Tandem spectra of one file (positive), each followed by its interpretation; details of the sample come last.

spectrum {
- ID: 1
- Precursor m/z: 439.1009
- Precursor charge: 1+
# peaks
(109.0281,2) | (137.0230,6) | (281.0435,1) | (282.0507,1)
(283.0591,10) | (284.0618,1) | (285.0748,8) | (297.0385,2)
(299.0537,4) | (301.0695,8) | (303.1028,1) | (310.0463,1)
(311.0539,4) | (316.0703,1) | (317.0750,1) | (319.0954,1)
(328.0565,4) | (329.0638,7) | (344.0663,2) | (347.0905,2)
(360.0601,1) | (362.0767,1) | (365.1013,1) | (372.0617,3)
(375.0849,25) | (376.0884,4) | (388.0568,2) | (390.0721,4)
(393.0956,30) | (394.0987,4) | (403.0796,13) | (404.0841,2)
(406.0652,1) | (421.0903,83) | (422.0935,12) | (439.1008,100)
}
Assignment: Fragment formulas: 421.0903 C23H17O8+, 393.0956 C22H17O7+, 375.0849 C22H15O6+. Composition C23H19O9+; not identified further. (p = 1.00). Eluted at 246 s.

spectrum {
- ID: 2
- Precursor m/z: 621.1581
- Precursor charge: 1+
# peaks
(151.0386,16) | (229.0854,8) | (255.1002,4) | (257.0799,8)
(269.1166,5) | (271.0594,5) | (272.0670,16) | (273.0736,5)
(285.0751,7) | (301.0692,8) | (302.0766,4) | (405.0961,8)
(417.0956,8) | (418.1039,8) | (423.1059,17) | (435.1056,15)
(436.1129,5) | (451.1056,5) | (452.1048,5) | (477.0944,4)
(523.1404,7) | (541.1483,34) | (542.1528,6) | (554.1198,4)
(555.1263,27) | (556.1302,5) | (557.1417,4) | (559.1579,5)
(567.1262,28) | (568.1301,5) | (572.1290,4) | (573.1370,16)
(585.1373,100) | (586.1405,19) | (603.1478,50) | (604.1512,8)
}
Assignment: Best ion formula, uncertain: C32H29O13+. This ion alone may not settle the call. (p = 0.72). Eluted at 246 s.

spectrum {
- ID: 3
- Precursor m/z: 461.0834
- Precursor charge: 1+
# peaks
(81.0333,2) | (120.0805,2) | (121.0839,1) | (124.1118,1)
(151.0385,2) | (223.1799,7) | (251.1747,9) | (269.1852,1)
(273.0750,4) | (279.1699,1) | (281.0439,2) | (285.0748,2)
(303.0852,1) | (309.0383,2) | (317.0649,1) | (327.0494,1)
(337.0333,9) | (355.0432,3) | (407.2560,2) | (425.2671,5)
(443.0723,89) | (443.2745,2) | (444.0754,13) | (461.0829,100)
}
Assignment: Ion C23H18NaO9+, likely [M+Na]+ of C23H18O9; structure open. This ion alone may not settle the call. (p = 0.90). Eluted at 247 s.

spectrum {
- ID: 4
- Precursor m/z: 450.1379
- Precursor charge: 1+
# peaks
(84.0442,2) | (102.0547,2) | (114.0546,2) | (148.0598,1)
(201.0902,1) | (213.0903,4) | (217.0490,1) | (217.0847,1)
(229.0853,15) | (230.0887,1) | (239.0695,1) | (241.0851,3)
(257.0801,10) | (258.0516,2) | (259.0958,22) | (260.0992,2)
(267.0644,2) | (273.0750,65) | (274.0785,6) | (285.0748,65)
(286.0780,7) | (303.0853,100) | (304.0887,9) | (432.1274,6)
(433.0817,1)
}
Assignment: Composition C21H24NO10+; not identified further. (p = 1.00). Eluted at 249 s.

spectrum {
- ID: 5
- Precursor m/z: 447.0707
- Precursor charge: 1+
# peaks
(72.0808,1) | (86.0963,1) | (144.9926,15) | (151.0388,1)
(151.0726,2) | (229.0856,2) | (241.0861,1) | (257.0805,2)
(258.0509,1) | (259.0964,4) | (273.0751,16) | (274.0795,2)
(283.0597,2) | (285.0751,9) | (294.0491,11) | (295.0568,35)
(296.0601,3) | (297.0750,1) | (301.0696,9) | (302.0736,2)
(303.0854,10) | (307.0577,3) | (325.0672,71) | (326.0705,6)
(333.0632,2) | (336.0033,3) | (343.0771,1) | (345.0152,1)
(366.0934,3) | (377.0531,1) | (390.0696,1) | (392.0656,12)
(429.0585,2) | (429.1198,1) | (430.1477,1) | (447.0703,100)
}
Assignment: Ion C19H20NaO9S+, likely [M+Na]+ of C19H20O9S; structure open. (p = 0.95). Eluted at 249 s.

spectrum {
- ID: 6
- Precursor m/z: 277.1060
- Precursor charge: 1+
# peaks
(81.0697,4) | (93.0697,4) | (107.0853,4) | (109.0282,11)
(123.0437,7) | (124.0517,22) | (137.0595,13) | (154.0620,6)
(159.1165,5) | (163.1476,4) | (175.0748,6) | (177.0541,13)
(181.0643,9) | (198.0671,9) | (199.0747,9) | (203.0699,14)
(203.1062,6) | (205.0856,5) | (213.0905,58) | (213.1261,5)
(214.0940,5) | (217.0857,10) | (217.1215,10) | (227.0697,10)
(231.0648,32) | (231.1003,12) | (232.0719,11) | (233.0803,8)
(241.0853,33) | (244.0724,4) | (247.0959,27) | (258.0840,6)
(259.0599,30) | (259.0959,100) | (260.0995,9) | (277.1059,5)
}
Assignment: Ion C15H17O5+, likely [M+H]+ of C15H16O5; structure open. (p = 0.98). Eluted at 249 s.
Candidates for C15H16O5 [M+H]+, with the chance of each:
15% Betaethrin B, COc1cc(O)c(Oc2cc(C)cc(O)c2)c(CO)c1
85% something else

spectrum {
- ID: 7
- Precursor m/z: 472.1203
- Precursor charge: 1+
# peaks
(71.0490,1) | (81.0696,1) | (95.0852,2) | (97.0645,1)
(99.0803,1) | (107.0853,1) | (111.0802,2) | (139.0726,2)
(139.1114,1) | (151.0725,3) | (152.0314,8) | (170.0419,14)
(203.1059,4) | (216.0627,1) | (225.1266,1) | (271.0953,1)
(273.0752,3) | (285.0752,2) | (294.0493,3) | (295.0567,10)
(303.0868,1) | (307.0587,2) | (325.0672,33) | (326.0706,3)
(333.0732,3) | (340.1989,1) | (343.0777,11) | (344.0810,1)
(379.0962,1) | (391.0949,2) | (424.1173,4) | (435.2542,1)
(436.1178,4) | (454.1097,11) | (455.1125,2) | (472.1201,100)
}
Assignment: Ion C21H23NNaO10+, likely [M+Na]+ of C21H23NO10; structure open. (p = 0.96). Eluted at 250 s.

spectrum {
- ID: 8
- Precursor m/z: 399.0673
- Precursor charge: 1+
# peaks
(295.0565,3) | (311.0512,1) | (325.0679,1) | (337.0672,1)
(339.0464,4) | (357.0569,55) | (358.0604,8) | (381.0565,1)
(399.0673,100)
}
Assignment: Main product ions: 357.0569 C16H14NaO8+, 339.0464 C16H12NaO7+. Ion C18H16NaO9+, likely [M+Na]+ of C18H16O9; structure open. (p = 0.91). Eluted at 251 s.

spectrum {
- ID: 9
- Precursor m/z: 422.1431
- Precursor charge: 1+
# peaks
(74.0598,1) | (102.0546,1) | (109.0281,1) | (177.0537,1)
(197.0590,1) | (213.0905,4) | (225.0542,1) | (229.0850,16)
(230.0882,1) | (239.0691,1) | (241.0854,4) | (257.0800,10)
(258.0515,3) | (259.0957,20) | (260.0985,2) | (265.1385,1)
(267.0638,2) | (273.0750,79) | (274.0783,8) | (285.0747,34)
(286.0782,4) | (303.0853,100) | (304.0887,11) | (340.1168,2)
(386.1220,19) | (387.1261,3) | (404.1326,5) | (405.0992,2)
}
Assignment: Ion C20H24NO9+, likely [M+H]+ of C20H23NO9; structure open. (p = 0.96). Eluted at 253 s.
Candidates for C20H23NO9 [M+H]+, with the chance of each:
12% COc1cc(O)c(Oc2cc(C)cc(O)c2C(=O)NC(C(=O)O)C(C)O)c(CO)c1 (in silico)
88% something else

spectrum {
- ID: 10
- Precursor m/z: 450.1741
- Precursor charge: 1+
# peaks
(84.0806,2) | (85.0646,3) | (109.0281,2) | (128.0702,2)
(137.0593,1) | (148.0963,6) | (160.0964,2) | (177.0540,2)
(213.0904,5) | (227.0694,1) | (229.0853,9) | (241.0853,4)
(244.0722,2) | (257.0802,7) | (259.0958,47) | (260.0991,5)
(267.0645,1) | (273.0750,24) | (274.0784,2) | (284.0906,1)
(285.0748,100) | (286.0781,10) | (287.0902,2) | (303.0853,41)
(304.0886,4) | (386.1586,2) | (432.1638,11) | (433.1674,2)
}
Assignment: Assigned ions: 285.0748 C16H13O5+, 259.0958 C15H15O4+. Ion C22H28NO9+, likely [M+H]+ of C22H27NO9; structure open. (p = 0.97). Eluted at 255 s.

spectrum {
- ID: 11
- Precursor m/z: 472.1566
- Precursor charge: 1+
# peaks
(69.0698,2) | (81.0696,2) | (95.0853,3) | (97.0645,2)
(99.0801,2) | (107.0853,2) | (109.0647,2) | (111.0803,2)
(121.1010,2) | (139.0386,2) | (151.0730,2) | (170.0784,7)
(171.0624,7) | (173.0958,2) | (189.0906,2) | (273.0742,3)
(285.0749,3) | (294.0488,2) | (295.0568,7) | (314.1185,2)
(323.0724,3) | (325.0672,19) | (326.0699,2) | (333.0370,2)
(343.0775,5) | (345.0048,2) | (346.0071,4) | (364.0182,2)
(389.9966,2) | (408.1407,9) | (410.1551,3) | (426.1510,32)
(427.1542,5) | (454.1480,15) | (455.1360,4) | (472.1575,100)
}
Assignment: Ion C22H27NNaO9+, likely [M+Na]+ of C22H27NO9; structure open. This ion alone may not settle the call. (p = 0.90). Eluted at 257 s.

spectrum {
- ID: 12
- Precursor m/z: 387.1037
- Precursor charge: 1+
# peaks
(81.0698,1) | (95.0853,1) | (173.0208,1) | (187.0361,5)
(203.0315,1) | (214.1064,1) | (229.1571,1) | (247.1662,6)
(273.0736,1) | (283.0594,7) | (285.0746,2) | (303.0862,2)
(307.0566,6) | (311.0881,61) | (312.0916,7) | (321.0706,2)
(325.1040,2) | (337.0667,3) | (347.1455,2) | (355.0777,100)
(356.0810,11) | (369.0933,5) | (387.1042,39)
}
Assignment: Ion C18H20NaO8+, likely [M+Na]+ of C18H20O8; structure open. (p = 0.99). Eluted at 257 s.

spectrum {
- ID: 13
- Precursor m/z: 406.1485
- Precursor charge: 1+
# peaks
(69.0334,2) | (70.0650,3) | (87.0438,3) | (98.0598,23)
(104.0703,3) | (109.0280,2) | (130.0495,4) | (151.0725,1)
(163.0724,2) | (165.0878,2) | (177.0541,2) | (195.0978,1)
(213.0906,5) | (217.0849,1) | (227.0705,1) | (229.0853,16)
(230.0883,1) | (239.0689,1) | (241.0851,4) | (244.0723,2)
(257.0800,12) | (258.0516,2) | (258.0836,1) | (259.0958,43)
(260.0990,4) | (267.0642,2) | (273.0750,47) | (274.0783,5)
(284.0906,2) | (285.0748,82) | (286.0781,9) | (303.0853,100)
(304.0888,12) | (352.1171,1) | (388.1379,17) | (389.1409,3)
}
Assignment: Ion C20H24NO8+, likely [M+H]+ of C20H23NO8; structure open. (p = 1.00). Eluted at 260 s.
Candidates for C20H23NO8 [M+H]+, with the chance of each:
18% COc1cc(O)c(Oc2cc(C)cc(O)c2C(=O)NCCCC(=O)O)c(CO)c1 (in silico)
82% something else

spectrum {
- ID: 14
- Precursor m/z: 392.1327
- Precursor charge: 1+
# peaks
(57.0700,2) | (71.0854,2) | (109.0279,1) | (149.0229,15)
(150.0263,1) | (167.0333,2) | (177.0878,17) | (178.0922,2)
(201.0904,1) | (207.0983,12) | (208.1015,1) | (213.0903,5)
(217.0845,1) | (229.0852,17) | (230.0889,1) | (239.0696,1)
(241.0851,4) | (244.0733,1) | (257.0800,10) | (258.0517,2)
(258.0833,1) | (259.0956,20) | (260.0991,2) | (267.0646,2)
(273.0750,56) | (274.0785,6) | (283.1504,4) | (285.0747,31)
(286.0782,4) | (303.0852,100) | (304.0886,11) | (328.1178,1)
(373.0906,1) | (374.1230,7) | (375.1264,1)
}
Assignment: Fragment formulas: 303.0852 C16H15O6+, 285.0747 C16H13O5+, 273.0750 C15H13O5+, 259.0956 C15H15O4+, 229.0852 C14H13O3+, 149.0229 C8H5O3+. Composition C19H22NO8+; not identified further. (p = 0.99). Eluted at 264 s.

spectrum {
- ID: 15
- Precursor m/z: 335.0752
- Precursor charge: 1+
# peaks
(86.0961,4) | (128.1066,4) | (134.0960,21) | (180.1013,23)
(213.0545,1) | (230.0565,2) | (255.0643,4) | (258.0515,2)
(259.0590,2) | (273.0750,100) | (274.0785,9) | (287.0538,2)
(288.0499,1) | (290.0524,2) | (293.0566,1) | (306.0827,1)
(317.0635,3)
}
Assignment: Composition C16H15O8+; not identified further. This ion alone may not settle the call. (p = 0.97). Eluted at 265 s.

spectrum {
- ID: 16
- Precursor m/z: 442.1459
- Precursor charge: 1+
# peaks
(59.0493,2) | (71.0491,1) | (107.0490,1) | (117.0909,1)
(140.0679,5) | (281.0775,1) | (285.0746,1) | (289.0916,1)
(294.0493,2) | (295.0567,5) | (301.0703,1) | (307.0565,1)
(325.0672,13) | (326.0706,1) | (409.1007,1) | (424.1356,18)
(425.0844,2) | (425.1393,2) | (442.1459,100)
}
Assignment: Ion C21H25NNaO8+, likely [M+Na]+ of C21H25NO8; structure open. (p = 0.96). Eluted at 269 s.

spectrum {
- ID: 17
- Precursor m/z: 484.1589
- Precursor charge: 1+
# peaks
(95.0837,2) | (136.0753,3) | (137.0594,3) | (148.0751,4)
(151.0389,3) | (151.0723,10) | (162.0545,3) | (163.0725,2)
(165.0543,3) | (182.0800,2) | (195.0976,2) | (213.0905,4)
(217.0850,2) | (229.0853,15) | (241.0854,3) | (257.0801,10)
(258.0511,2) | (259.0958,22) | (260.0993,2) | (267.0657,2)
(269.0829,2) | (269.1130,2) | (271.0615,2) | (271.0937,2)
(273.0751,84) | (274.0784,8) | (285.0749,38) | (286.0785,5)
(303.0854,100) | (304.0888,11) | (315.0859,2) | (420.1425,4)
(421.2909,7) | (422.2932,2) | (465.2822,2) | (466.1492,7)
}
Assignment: Composition C25H26NO9+; not identified further. (p = 0.99). Eluted at 269 s.

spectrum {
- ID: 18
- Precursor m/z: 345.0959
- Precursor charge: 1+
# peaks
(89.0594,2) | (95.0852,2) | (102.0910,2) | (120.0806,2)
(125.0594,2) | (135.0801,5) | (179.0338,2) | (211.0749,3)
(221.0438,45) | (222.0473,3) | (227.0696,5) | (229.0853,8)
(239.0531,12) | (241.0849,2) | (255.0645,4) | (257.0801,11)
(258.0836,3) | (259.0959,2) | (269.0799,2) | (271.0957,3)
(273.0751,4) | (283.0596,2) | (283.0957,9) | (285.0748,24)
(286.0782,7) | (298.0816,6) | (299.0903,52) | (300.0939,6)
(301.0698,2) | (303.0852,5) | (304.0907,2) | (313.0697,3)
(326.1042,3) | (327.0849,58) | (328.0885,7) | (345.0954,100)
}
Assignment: Main product ions: 327.0849 C18H15O6+, 299.0903 C17H15O5+. Composition C18H17O7+; not identified further. (p = 1.00). Eluted at 269 s.

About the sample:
Source: Alternaria
Acquired on: Q Exactive
Study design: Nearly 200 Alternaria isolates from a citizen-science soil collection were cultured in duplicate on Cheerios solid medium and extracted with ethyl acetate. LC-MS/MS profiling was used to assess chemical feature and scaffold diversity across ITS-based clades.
Material: fungal culture extract
Extract: ethyl acetate
Method: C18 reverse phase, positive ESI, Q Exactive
Time: 3 weeks
Project: Chemical and Genetic Fungal Diversity
